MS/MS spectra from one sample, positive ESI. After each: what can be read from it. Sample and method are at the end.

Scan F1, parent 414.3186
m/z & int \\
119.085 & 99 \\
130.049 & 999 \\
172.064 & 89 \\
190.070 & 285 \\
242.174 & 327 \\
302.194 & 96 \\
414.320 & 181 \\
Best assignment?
C23H44NO5+; most likely C23H43NO5 as [M+H]+. No structure assigned. Estimated probability 0.91. Eluted at 4.9 min.

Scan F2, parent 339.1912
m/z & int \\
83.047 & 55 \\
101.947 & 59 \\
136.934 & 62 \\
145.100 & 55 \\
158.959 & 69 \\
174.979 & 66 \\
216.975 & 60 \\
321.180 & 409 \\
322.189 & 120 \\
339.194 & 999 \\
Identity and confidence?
Ion formula C20H28NaO3+; adduct and structure open. This ion alone may not settle the call. Estimated probability 0.92. Eluted at 4.0 min.

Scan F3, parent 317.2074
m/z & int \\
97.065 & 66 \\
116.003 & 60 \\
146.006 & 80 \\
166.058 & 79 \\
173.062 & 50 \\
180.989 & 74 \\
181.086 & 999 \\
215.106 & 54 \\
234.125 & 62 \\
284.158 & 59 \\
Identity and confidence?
Ion formula C18H30NaO3+; adduct and structure open. This ion alone may not settle the call. Estimated probability 0.91. Eluted at 4.0 min.

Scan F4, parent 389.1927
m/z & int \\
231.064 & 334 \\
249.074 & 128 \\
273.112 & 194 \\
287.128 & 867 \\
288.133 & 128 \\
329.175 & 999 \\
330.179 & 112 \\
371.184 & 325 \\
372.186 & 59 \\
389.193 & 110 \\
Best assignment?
C22H29O6+; most likely C22H28O6 as [M+H]+. No structure assigned. Likely class: Benzopyrans. Estimated probability 0.96. Eluted at 4.2 min.
Ranked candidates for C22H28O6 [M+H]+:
- CCCC(CC(=O)O)c1c2c(c(O)c3c1OC(C)C(C)C3=O)C=CC(C)(C)O2 0.25
- CCCC(CC(=O)O)c1c(O)c2c(c3c1OC(C)(C)C=C3)OC(C)C(C)C2=O 0.08
- none of these 0.67

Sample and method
MS platform: Maxis II HD Bruker q-TOF
Preparation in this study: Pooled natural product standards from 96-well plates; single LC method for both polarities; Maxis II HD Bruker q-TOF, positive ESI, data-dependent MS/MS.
Run type: standard
Title: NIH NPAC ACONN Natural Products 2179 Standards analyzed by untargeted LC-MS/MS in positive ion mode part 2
